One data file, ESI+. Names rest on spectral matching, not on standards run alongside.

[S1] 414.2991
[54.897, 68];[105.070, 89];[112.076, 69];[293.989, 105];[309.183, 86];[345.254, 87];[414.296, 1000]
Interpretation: No confident match or formula. It comes off at 3.9 min.

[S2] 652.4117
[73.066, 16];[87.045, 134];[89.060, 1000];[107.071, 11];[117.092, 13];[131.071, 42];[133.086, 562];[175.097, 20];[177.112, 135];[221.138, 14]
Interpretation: Tentative: HO-PEG14-OH (C28H58O15, [M+NH4]+), OCCOCCOCCOCCOCCOCCOCCOCCOCCOCCOCCOCCOCCOCCO, or a close isomer. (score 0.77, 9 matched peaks). It comes off at 3.1 min.
Annotated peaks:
m/z 73.066 C4H9O+
m/z 87.045 C4H7O2+
m/z 89.060 C4H9O2+
m/z 117.092 C6H13O2+
m/z 131.071 C6H11O3+
m/z 133.086 C6H13O3+
m/z 175.097 C8H15O4+
m/z 177.112 C8H17O4+

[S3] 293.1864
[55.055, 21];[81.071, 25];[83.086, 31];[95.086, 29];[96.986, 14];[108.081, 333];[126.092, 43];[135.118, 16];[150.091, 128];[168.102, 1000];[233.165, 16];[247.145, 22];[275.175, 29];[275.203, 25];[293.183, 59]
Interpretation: Composition C16H25N2O3+; not identified further. Confidence 0.98. It comes off at 3.7 min.
Annotated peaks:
m/z 108.081 C7H10N+ (C9H15NO3 lost)
m/z 126.092 C7H12NO+ (C9H13NO2 lost)
m/z 150.091 C9H12NO+ (C7H13NO2 lost)
m/z 168.102 C9H14NO2+ (C7H11NO lost)

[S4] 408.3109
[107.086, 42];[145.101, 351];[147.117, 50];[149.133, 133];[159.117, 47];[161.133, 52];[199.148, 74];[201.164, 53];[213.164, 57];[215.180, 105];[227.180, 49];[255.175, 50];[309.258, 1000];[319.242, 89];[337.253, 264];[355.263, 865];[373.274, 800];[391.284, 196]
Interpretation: Formula C24H38O4, ion [M+NH4]+. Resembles 12-Ketolithocholic acid (CC(CCC(=O)O)C1CCC2C3CCC4CC(O)CCC4(C)C3CC(=O)C12C) but not peak for peak; possibly an isomer. Compound class: Lipids and lipid-like molecules / Steroids and steroid derivatives. It comes off at 4.6 min.
Annotated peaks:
m/z 107.086 C8H11+
m/z 145.101 C11H13+
m/z 147.117 C11H15+
m/z 149.133 C11H17+
m/z 159.117 C12H15+
m/z 161.133 C12H17+
m/z 199.148 C15H19+
m/z 201.164 C15H21+
m/z 213.164 C16H21+ (C8H21NO4 lost)
m/z 215.180 C16H23+ (C8H19NO4 lost)
m/z 309.258 C23H33+ (CH9NO4 lost)
m/z 337.253 C24H33O+ (H9NO3 lost)
m/z 355.263 C24H35O2+ (2 H2O + NH3 lost)
m/z 373.274 C24H37O3+ (H2O + NH3 lost)
m/z 391.284 C24H39O4+ (NH3 lost)

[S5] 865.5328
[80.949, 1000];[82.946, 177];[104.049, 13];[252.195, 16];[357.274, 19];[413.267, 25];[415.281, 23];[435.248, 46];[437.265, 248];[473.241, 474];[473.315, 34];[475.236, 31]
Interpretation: Unknown. It comes off at 4.9 min.

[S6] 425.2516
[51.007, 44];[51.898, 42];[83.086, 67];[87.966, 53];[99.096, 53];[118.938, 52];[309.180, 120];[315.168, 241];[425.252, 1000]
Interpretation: No confident match or formula. It comes off at 3.5 min.

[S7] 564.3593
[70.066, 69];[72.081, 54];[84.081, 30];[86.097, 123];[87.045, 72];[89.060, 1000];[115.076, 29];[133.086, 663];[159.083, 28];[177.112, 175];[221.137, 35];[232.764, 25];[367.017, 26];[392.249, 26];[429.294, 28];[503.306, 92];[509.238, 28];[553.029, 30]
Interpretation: Composition C24H54NO13+; not identified further. Likely class: Organooxygen compounds. Confidence 1.00. It comes off at 2.7 min.
Annotated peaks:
m/z 87.045 C4H7O2+
m/z 89.060 C4H9O2+
m/z 133.086 C6H13O3+
m/z 177.112 C8H17O4+
m/z 503.306 C22H47O12+ (C2H7NO lost)

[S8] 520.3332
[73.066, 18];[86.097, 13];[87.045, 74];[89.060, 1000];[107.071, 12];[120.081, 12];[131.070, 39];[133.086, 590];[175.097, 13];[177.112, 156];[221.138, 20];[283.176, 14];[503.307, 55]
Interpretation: Level 2: undecaethylene glycol | C22H46O12 | [M+NH4]+ | O(CCOCCOCCO)CCOCCOCCOCCOCCOCCOCCOCCO. Belongs to Organic oxygen compounds / Organooxygen compounds. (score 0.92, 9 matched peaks). It comes off at 2.9 min.
Annotated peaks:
m/z 73.066 C4H9O+
m/z 87.045 C4H7O2+
m/z 89.060 C4H9O2+
m/z 131.070 C6H11O3+
m/z 133.086 C6H13O3+
m/z 175.097 C8H15O4+
m/z 177.112 C8H17O4+
m/z 221.138 C10H21O5+
m/z 503.307 C22H47O12+ (NH3 lost)

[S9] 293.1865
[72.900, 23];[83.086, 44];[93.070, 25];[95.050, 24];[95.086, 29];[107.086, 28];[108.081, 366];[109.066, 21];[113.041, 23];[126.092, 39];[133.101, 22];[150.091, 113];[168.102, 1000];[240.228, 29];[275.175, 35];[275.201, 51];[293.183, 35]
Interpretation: Composition C16H25N2O3+; not identified further. Confidence 0.98. It comes off at 4.2 min.
Annotated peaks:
m/z 83.086 C6H11+
m/z 108.081 C7H10N+ (C9H15NO3 lost)
m/z 150.091 C9H12NO+ (C7H13NO2 lost)
m/z 168.102 C9H14NO2+ (C7H11NO lost)

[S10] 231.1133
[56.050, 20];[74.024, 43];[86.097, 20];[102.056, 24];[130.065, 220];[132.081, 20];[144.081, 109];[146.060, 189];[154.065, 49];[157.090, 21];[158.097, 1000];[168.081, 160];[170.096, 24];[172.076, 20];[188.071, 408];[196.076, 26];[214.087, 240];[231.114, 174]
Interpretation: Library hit: Tetrahydroharman-3-carboxylic acid; C13H14N2O2; [M+H]+; CC1NC(C(=O)O)Cc2c1[nH]c1ccccc21. Compound class: Alkaloids and derivatives / Harmala alkaloids. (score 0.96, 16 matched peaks). It comes off at 2.2 min.
Annotated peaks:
m/z 56.050 C3H6N+ (C10H9NO2 lost)
m/z 74.024 C2H4NO2+ (C11H11N lost)
m/z 102.056 C4H8NO2+ (C9H7N lost)
m/z 130.065 C9H8N+ indolylmethyl (quinolinium)
m/z 132.081 C9H10N+ (C4H5NO2 lost)
m/z 144.081 C10H10N+ (C3H5NO2 lost)
m/z 146.060 C9H8NO+ (C4H7NO lost)
m/z 154.065 C11H8N+ (C2H7NO2 lost)
m/z 158.097 C11H12N+ (C2H3NO2 lost)
m/z 168.081 C12H10N+ (CH5NO2 lost)
m/z 172.076 C11H10NO+ (C2H5NO lost)
m/z 188.071 C11H10NO2+ (C2H5N lost)
m/z 196.076 C13H10NO+ (H2O + NH3 lost)
m/z 214.087 C13H12NO2+ (NH3 lost)
m/z 231.114 precursor

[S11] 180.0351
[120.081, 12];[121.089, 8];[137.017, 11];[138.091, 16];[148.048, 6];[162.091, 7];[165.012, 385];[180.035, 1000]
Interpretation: Unassigned. It comes off at 2.7 min.

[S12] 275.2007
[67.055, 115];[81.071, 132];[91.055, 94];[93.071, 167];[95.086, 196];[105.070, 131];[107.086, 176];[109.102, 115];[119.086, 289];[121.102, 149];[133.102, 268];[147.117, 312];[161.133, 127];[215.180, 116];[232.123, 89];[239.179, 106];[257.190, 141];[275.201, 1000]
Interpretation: Composition C18H27O2+; not identified further. Likely class: Fatty Acyls. Confidence 1.00. It comes off at 4.6 min.
Annotated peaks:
m/z 67.055 C5H7+
m/z 81.071 C6H9+ (C12H18O2 lost)
m/z 91.055 C7H7+ (C11H20O2 lost)
m/z 93.071 C7H9+ (C11H18O2 lost)
m/z 95.086 C7H11+ (C11H16O2 lost)
m/z 105.070 C8H9+ (C10H18O2 lost)
m/z 107.086 C8H11+ (C10H16O2 lost)
m/z 109.102 C8H13+ (C10H14O2 lost)
m/z 119.086 C9H11+ (C9H16O2 lost)
m/z 121.102 C9H13+ (C9H14O2 lost)
m/z 133.102 C10H13+ (C8H14O2 lost)
m/z 147.117 C11H15+ (C7H12O2 lost)
m/z 161.133 C12H17+ (C6H10O2 lost)
m/z 215.180 C16H23+ (C2H4O2 lost)
m/z 257.190 C18H25O+ (H2O lost)
m/z 275.201 precursor

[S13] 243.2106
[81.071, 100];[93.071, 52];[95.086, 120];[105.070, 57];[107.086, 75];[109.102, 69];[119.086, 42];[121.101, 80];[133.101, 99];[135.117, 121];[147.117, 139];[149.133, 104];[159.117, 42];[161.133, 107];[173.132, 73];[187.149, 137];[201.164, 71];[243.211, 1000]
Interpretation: Composition C18H27+; not identified further. Confidence 1.00. It comes off at 4.6 min.
Annotated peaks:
m/z 81.071 C6H9+ (C12H18 lost)
m/z 93.071 C7H9+ (C11H18 lost)
m/z 95.086 C7H11+ (C11H16 lost)
m/z 105.070 C8H9+ (C10H18 lost)
m/z 107.086 C8H11+ (C10H16 lost)
m/z 109.102 C8H13+ (C10H14 lost)
m/z 119.086 C9H11+ (C9H16 lost)
m/z 121.101 C9H13+ (C9H14 lost)
m/z 133.101 C10H13+ (C8H14 lost)
m/z 135.117 C10H15+ (C8H12 lost)
m/z 147.117 C11H15+ (C7H12 lost)
m/z 149.133 C11H17+ (C7H10 lost)
m/z 159.117 C12H15+ (C6H12 lost)
m/z 161.133 C12H17+ (C6H10 lost)
m/z 173.132 C13H17+ (C5H10 lost)
m/z 187.149 C14H19+ (C4H8 lost)
m/z 201.164 C15H21+ (C3H6 lost)
m/z 243.211 precursor

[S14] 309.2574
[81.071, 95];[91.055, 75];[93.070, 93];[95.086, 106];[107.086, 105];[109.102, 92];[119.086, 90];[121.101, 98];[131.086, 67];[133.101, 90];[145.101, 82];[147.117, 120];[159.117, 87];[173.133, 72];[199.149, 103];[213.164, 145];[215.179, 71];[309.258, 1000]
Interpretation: Composition C23H33+; not identified further. This ion alone may not settle the call. Confidence 0.96. It comes off at 4.4 min.
Annotated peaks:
m/z 81.071 C6H9+
m/z 91.055 C7H7+
m/z 93.070 C7H9+
m/z 95.086 C7H11+
m/z 107.086 C8H11+
m/z 109.102 C8H13+
m/z 119.086 C9H11+ (C14H22 lost)
m/z 121.101 C9H13+ (C14H20 lost)
m/z 131.086 C10H11+ (C13H22 lost)
m/z 133.101 C10H13+ (C13H20 lost)
m/z 145.101 C11H13+ (C12H20 lost)
m/z 147.117 C11H15+ (C12H18 lost)
m/z 159.117 C12H15+ (C11H18 lost)
m/z 173.133 C13H17+ (C10H16 lost)
m/z 199.149 C15H19+ (C8H14 lost)
m/z 213.164 C16H21+ (C7H12 lost)
m/z 309.258 precursor

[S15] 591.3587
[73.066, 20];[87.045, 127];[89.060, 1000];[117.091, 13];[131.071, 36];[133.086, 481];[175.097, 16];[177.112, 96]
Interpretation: [M+H]+ of HO-PEG13-OH (C26H54O14); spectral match. OCCOCCOCCOCCOCCOCCOCCOCCOCCOCCOCCOCCOCCO. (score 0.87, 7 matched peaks). It comes off at 2.8 min.
Annotated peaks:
m/z 87.045 C4H7O2+
m/z 89.060 C4H9O2+
m/z 117.091 C6H13O2+
m/z 131.071 C6H11O3+
m/z 133.086 C6H13O3+
m/z 175.097 C8H15O4+
m/z 177.112 C8H17O4+

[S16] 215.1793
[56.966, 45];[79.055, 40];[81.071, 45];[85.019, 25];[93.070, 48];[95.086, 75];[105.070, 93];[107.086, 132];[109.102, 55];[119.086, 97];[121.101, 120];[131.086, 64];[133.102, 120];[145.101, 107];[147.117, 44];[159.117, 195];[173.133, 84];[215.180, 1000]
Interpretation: Composition C16H23+; not identified further. Confidence 1.00. It comes off at 4.7 min.
Annotated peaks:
m/z 79.055 C6H7+ (C10H16 lost)
m/z 81.071 C6H9+ (C10H14 lost)
m/z 93.070 C7H9+ (C9H14 lost)
m/z 95.086 C7H11+ (C9H12 lost)
m/z 105.070 C8H9+ (C8H14 lost)
m/z 107.086 C8H11+ (C8H12 lost)
m/z 109.102 C8H13+ (C8H10 lost)
m/z 119.086 C9H11+ (C7H12 lost)
m/z 121.101 C9H13+ (C7H10 lost)
m/z 131.086 C10H11+ (C6H12 lost)
m/z 133.102 C10H13+ (C6H10 lost)
m/z 145.101 C11H13+ (C5H10 lost)
m/z 147.117 C11H15+ (C5H8 lost)
m/z 159.117 C12H15+ (C4H8 lost)
m/z 173.133 C13H17+ (C3H6 lost)
m/z 215.180 precursor

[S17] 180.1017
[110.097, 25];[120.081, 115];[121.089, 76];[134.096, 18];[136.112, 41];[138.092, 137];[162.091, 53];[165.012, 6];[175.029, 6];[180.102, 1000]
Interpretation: Composition C10H14NO2+; not identified further. May be an in-source fragment. Confidence 0.99. It comes off at 3.0 min.
Annotated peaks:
m/z 110.097 C7H12N+ (C3H2O2 lost)
m/z 120.081 C8H10N+ (C2H4O2 lost)
m/z 121.089 C8H11N+•
m/z 134.096 C9H12N+ (CH2O2 lost)
m/z 136.112 C9H14N+ (CO2 lost)
m/z 138.092 C8H12NO+ (C2H2O lost)
m/z 162.091 C10H12NO+ (H2O lost)
m/z 180.102 precursor

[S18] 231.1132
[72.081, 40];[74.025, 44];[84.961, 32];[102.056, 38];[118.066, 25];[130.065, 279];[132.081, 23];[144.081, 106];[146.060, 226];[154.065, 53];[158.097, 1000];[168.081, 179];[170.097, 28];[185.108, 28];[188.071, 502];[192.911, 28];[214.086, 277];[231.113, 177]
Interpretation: [M+H]+ of Tetrahydroharman-3-carboxylic acid (C13H14N2O2); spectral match. CC1NC(C(=O)O)Cc2c1[nH]c1ccccc21. Compound class: Alkaloids and derivatives / Harmala alkaloids. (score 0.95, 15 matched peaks). It comes off at 1.9 min.
Annotated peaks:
m/z 74.025 C2H4NO2+ (C11H11N lost)
m/z 102.056 C4H8NO2+ (C9H7N lost)
m/z 118.066 C8H8N+ (C5H7NO2 lost)
m/z 130.065 C9H8N+ indolylmethyl (quinolinium)
m/z 132.081 C9H10N+ (C4H5NO2 lost)
m/z 144.081 C10H10N+ (C3H5NO2 lost)
m/z 146.060 C9H8NO+ (C4H7NO lost)
m/z 154.065 C11H8N+ (C2H7NO2 lost)
m/z 158.097 C11H12N+ (C2H3NO2 lost)
m/z 168.081 C12H10N+ (CH5NO2 lost)
m/z 170.097 C12H12N+ (CH3NO2 lost)
m/z 185.108 C12H13N2+ (CH2O2 lost)
m/z 188.071 C11H10NO2+ (C2H5N lost)
m/z 214.086 C13H12NO2+ (NH3 lost)
m/z 231.113 precursor

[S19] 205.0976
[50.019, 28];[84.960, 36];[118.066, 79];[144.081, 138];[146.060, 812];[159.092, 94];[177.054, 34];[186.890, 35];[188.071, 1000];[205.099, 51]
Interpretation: [M+H]+ of Tryptophan (C11H12N2O2); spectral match. NC(Cc1c[nH]c2ccccc12)C(=O)O Alternative with the same formula: O=C(O)CNCc1c[nH]c2ccccc12. (Organoheterocyclic compounds > Indoles and derivatives). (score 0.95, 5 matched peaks). It comes off at 1.0 min.
Annotated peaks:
m/z 118.066 C8H8N+ (C3H5NO2 lost)
m/z 144.081 C10H10N+ (CH3NO2 lost)
m/z 146.060 C9H8NO+ (C2H5NO lost)
m/z 159.092 C10H11N2+ (CH2O2 lost)
m/z 188.071 C11H10NO2+ (NH3 lost)
m/z 205.099 precursor

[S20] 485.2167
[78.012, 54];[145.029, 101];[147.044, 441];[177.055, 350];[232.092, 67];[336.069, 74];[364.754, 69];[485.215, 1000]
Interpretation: Unknown. It comes off at 3.6 min.

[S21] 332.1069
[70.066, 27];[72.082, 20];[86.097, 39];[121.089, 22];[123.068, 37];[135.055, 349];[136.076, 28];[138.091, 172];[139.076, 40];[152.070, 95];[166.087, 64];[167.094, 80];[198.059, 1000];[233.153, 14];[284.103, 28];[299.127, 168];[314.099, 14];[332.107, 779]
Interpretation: Ion C16H18N3O3S+, likely [M+H]+ of C16H17N3O3S; structure open. Likely class: Benzimidazoles. Confidence 0.99. It comes off at 2.2 min.
Possible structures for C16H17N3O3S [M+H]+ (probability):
COc1c(CO)cnc(CSc2nc3ccc(O)cc3[nH]2)c1C (in silico), p=0.15
COc1c(C)cnc(CSc2nc3ccc(O)cc3[nH]2)c1OC, p=0.08
something else, p=0.77
Annotated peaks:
m/z 135.055 C7H7N2O+ (C9H11NO2S lost)
m/z 138.091 C8H12NO+ (C8H6N2O2S lost)
m/z 152.070 C8H10NO2+ (C8H8N2OS lost)
m/z 166.087 C9H12NO2+ (C7H6N2OS lost)
m/z 198.059 C9H12NO2S+ (C7H6N2O lost)
m/z 299.127 C16H17N3O3+•
m/z 332.107 precursor

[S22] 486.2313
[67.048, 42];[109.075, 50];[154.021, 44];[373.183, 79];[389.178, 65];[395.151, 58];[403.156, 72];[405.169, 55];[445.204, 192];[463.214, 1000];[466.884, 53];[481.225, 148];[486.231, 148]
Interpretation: No annotation. It comes off at 4.5 min.

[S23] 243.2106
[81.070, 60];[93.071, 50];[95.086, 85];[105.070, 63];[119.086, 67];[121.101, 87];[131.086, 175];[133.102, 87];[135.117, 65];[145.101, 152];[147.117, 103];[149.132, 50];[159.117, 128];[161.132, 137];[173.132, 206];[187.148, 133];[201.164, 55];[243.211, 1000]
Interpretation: Composition C18H27+; not identified further. Confidence 1.00. It comes off at 5.2 min.
Annotated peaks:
m/z 81.070 C6H9+ (C12H18 lost)
m/z 93.071 C7H9+ (C11H18 lost)
m/z 95.086 C7H11+ (C11H16 lost)
m/z 105.070 C8H9+ (C10H18 lost)
m/z 119.086 C9H11+ (C9H16 lost)
m/z 121.101 C9H13+ (C9H14 lost)
m/z 131.086 C10H11+ (C8H16 lost)
m/z 133.102 C10H13+ (C8H14 lost)
m/z 135.117 C10H15+ (C8H12 lost)
m/z 145.101 C11H13+ (C7H14 lost)
m/z 147.117 C11H15+ (C7H12 lost)
m/z 149.132 C11H17+ (C7H10 lost)
m/z 159.117 C12H15+ (C6H12 lost)
m/z 161.132 C12H17+ (C6H10 lost)
m/z 173.132 C13H17+ (C5H10 lost)
m/z 187.148 C14H19+ (C4H8 lost)
m/z 201.164 C15H21+ (C3H6 lost)
m/z 243.211 precursor

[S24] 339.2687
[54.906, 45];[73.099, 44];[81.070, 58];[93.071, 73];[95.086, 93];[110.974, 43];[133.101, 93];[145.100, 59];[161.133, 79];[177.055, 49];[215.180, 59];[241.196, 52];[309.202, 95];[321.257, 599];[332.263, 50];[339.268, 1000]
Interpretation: Tentative composition C24H35O+. Confidence 0.76. It comes off at 4.2 min.
Annotated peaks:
m/z 81.070 C6H9+
m/z 93.071 C7H9+
m/z 95.086 C7H11+
m/z 133.101 C10H13+
m/z 161.133 C12H17+ (C12H18O lost)
m/z 215.180 C16H23+ (C8H12O lost)
m/z 241.196 C18H25+ (C6H10O lost)
m/z 321.257 C24H33+ (H2O lost)
m/z 339.268 precursor

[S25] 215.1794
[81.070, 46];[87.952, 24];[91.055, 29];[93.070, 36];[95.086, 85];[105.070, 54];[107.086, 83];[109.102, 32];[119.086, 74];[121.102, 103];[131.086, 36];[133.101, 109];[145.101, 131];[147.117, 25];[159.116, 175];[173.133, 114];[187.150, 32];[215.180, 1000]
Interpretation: Composition C16H23+; not identified further. Confidence 1.00. It comes off at 4.4 min.
Annotated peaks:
m/z 81.070 C6H9+ (C10H14 lost)
m/z 91.055 C7H7+ (C9H16 lost)
m/z 93.070 C7H9+ (C9H14 lost)
m/z 95.086 C7H11+ (C9H12 lost)
m/z 105.070 C8H9+ (C8H14 lost)
m/z 107.086 C8H11+ (C8H12 lost)
m/z 109.102 C8H13+ (C8H10 lost)
m/z 119.086 C9H11+ (C7H12 lost)
m/z 121.102 C9H13+ (C7H10 lost)
m/z 131.086 C10H11+ (C6H12 lost)
m/z 133.101 C10H13+ (C6H10 lost)
m/z 145.101 C11H13+ (C5H10 lost)
m/z 147.117 C11H15+ (C5H8 lost)
m/z 159.116 C12H15+ (C4H8 lost)
m/z 173.133 C13H17+ (C3H6 lost)
m/z 215.180 precursor

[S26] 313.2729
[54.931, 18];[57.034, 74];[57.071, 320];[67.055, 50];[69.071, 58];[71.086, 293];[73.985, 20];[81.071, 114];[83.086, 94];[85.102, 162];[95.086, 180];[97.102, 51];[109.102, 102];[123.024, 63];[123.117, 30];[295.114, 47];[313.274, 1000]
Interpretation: Composition C19H37O3+; not identified further. Likely class: Glycerolipids. May be an in-source fragment. Confidence 1.00. It comes off at 5.0 min.
Annotated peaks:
m/z 57.034 C3H5O+
m/z 57.071 C4H9+
m/z 67.055 C5H7+
m/z 69.071 C5H9+
m/z 71.086 C5H11+
m/z 81.071 C6H9+
m/z 83.086 C6H11+
m/z 85.102 C6H13+
m/z 95.086 C7H11+
m/z 97.102 C7H13+
m/z 109.102 C8H13+
m/z 123.117 C9H15+ (C10H22O3 lost)
m/z 313.274 precursor

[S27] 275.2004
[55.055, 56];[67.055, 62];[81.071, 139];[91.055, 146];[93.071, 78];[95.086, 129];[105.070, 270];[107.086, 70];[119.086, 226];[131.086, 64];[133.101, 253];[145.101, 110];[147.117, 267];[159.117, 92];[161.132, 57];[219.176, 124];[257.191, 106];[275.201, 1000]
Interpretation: Composition C18H27O2+; not identified further. Likely class: Fatty Acyls. Confidence 1.00. It comes off at 5.2 min.
Annotated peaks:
m/z 55.055 C4H7+
m/z 67.055 C5H7+
m/z 81.071 C6H9+ (C12H18O2 lost)
m/z 91.055 C7H7+ (C11H20O2 lost)
m/z 93.071 C7H9+ (C11H18O2 lost)
m/z 95.086 C7H11+ (C11H16O2 lost)
m/z 105.070 C8H9+ (C10H18O2 lost)
m/z 107.086 C8H11+ (C10H16O2 lost)
m/z 119.086 C9H11+ (C9H16O2 lost)
m/z 131.086 C10H11+ (C8H16O2 lost)
m/z 133.101 C10H13+ (C8H14O2 lost)
m/z 145.101 C11H13+ (C7H14O2 lost)
m/z 147.117 C11H15+ (C7H12O2 lost)
m/z 159.117 C12H15+ (C6H12O2 lost)
m/z 161.132 C12H17+ (C6H10O2 lost)
m/z 219.176 C15H23O+ (C3H4O lost)
m/z 257.191 C18H25O+ (H2O lost)
m/z 275.201 precursor

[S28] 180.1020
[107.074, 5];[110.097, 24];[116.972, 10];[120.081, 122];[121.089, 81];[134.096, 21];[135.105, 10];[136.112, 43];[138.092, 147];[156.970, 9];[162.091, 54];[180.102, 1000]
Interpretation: Composition C10H14NO2+; not identified further. Confidence 0.99. It comes off at 4.4 min.
Annotated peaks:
m/z 110.097 C7H12N+ (C3H2O2 lost)
m/z 120.081 C8H10N+ (C2H4O2 lost)
m/z 121.089 C8H11N+•
m/z 134.096 C9H12N+ (CH2O2 lost)
m/z 136.112 C9H14N+ (CO2 lost)
m/z 138.092 C8H12NO+ (C2H2O lost)
m/z 162.091 C10H12NO+ (H2O lost)
m/z 180.102 precursor

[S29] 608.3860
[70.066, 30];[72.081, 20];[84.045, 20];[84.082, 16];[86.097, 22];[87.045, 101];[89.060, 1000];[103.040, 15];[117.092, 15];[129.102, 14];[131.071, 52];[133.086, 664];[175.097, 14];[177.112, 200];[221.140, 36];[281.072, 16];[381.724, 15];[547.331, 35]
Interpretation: C26H54O14, [M+NH4]+: HO-PEG13-OH or an isomer (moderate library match). O(CCOCCO)CCOCCOCCOCCOCCOCCOCCOCCOCCOCCOCCO. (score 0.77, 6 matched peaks). It comes off at 2.7 min.
Annotated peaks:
m/z 87.045 C4H7O2+
m/z 89.060 C4H9O2+
m/z 117.092 C6H13O2+
m/z 133.086 C6H13O3+
m/z 177.112 C8H17O4+
m/z 221.140 C10H21O5+

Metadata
Source: Homo sapiens
MS platform: Q Exactive
Extract: methanol-water (1:1)
Time: visit T3
Treatment: anti-inflammatory diet
Clinical group: rheumatoid arthritis
Method: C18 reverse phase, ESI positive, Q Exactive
Material: feces
Title: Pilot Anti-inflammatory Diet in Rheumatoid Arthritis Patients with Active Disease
Keywords: rheumatoid arthritis, diet
MassIVE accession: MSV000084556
